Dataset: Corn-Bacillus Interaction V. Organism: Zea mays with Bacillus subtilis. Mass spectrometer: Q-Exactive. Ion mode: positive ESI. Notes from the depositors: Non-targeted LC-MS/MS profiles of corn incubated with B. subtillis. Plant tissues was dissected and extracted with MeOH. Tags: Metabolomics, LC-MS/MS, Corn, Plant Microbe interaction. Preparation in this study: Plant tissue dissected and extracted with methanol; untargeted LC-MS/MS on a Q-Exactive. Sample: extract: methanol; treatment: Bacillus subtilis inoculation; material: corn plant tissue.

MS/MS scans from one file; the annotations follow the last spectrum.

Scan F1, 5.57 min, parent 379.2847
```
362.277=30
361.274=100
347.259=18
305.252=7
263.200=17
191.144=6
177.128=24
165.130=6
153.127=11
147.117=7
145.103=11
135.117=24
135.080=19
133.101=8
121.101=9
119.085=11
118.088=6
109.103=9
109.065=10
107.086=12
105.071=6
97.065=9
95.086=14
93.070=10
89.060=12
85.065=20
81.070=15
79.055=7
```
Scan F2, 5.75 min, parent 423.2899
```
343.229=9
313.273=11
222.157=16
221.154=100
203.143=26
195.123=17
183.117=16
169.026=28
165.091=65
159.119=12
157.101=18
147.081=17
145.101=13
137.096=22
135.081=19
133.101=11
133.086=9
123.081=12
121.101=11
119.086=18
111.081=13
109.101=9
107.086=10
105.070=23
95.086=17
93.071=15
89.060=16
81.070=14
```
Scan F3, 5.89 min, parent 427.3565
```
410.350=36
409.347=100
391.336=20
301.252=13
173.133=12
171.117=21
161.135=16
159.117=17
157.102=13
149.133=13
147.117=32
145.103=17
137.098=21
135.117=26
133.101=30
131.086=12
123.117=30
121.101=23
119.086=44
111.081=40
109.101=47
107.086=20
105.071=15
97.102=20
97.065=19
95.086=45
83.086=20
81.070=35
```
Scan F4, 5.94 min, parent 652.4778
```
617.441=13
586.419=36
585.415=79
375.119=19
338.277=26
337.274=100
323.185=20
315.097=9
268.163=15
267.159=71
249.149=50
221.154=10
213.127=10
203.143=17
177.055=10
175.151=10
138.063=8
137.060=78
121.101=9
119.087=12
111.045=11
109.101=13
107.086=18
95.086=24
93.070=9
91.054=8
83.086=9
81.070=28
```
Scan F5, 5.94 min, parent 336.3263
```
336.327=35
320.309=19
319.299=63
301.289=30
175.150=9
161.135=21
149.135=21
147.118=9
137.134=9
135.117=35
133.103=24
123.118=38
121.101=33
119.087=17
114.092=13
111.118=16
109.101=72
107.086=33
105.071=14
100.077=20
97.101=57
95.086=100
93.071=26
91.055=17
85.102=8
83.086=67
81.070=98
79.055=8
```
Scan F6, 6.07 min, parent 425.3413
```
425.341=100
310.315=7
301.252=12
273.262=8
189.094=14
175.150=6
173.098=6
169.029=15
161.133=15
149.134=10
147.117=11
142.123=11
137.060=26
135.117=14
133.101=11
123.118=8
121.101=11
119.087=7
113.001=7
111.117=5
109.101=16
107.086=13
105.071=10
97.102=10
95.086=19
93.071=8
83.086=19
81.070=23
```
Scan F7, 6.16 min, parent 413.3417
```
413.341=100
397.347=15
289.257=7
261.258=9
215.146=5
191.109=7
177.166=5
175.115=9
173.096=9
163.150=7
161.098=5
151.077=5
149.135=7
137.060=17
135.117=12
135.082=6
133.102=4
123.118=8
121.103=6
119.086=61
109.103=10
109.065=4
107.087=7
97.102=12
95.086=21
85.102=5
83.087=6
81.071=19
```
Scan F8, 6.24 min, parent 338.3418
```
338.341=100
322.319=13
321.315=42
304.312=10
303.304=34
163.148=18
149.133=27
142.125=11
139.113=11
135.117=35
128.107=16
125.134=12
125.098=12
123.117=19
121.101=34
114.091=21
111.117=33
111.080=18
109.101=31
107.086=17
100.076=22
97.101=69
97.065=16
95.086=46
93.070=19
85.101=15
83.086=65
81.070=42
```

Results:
F1 (379.2847): The ion is C23H39O4+. (p = 0.94).
Assigned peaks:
361.274 C23H37O3+
347.259 C22H35O3+
263.200 C17H27O2+
191.144 C13H19O+
177.128 C12H17O+
153.127 C10H17O+
147.117 C11H15+
135.117 C10H15+
135.080 C9H11O+
133.101 C10H13+
121.101 C9H13+
119.085 C9H11+
109.065 C7H9O+
107.086 C8H11+
97.065 C6H9O+
95.086 C7H11+
93.070 C7H9+
85.065 C5H9O+
81.070 C6H9+
79.055 C6H7+
F2 (423.2899): The ion is C28H39O3+. (p = 0.93).
Assigned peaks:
343.229 C22H31O3+
221.154 C14H21O2+
203.143 C14H19O+
183.117 C14H15+
165.091 C10H13O2+
157.101 C12H13+
147.081 C10H11O+
145.101 C11H13+
137.096 C9H13O+
135.081 C9H11O+
133.101 C10H13+
123.081 C8H11O+
121.101 C9H13+
119.086 C9H11+
111.081 C7H11O+
109.101 C8H13+
107.086 C8H11+
105.070 C8H9+
95.086 C7H11+
93.071 C7H9+
81.070 C6H9+
F3 (427.3565): The ion is C29H47O2+. (p = 0.99).
Assigned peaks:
409.347 C29H45O+
391.336 C29H43+
301.252 C21H33O+
173.133 C13H17+
171.117 C13H15+
159.117 C12H15+
157.102 C12H13+
149.133 C11H17+
147.117 C11H15+
135.117 C10H15+
133.101 C10H13+
131.086 C10H11+
123.117 C9H15+
121.101 C9H13+
119.086 C9H11+
111.081 C7H11O+
109.101 C8H13+
107.086 C8H11+
97.102 C7H13+
97.065 C6H9O+
95.086 C7H11+
83.086 C6H11+
81.070 C6H9+
F4 (652.4778): Ion C37H66NO8+, likely [M+NH4]+ of C37H62O8; structure open. (p = 0.93).
Assigned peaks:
617.441 C37H61O7+
585.415 C36H57O6+
337.274 C21H37O3+
323.185 C18H27O5+
267.159 C15H23O4+
249.149 C15H21O3+
221.154 C14H21O2+
213.127 C15H17O+
203.143 C14H19O+
177.055 C10H9O3+
137.060 C8H9O2+
121.101 C9H13+
109.101 C8H13+
107.086 C8H11+
95.086 C7H11+
93.070 C7H9+
91.054 C7H7+
83.086 C6H11+
81.070 C6H9+
F5 (336.3263): The ion is C22H42NO+. (p = 0.99).
Assigned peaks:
336.327 precursor
319.299 C22H39O+
301.289 C22H37+
135.117 C10H15+
121.101 C9H13+
111.118 C8H15+
109.101 C8H13+
107.086 C8H11+
105.071 C8H9+
97.101 C7H13+
95.086 C7H11+
93.071 C7H9+
91.055 C7H7+
85.102 C6H13+
83.086 C6H11+
81.070 C6H9+
79.055 C6H7+
F6 (425.3413): The ion is C29H45O2+. Class: Steroids and steroid derivatives. (p = 0.99).
Assigned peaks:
425.341 precursor
301.252 C21H33O+
161.133 C12H17+
147.117 C11H15+
137.060 C8H9O2+
135.117 C10H15+
133.101 C10H13+
121.101 C9H13+
111.117 C8H15+
109.101 C8H13+
107.086 C8H11+
97.102 C7H13+
95.086 C7H11+
83.086 C6H11+
81.070 C6H9+
F7 (413.3417): The ion is C28H45O2+. (p = 0.99).
Structure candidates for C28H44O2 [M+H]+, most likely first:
1alpha-hydroxyvitamin D2, C=C1C(=CC=C2CCCC3(C)C2CCC3C(C)C=CC(C)C(C)C)CC(O)CC1O: 46%
25-hydroxyvitamin D2, C=C1CCC(O)CC1=CC=C1CCCC2(C)C1CCC2C(C)C=CC(C)C(C)(C)O: 14%
CC(CCC(C)(O)C(C)C)C1CCC2C3CC=C4C=C(O)C=CC4(C)C3CCC12C: 6%
other: 34%
Assigned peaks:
413.341 precursor
261.258 C19H33+
173.096 C12H13O+
137.060 C8H9O2+
135.117 C10H15+
133.102 C10H13+
119.086 C9H11+
109.065 C7H9O+
95.086 C7H11+
85.102 C6H13+
F8 (338.3418): The ion is C22H44NO+. (p = 1.00).
Assigned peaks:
338.341 precursor
321.315 C22H41O+
303.304 C22H39+
163.148 C12H19+
149.133 C11H17+
135.117 C10H15+
128.107 C7H14NO+
123.117 C9H15+
121.101 C9H13+
114.091 C6H12NO+
111.117 C8H15+
111.080 C7H11O+
109.101 C8H13+
107.086 C8H11+
100.076 C5H10NO+
97.101 C7H13+
97.065 C6H9O+
95.086 C7H11+
93.070 C7H9+
85.101 C6H13+
83.086 C6H11+
81.070 C6H9+
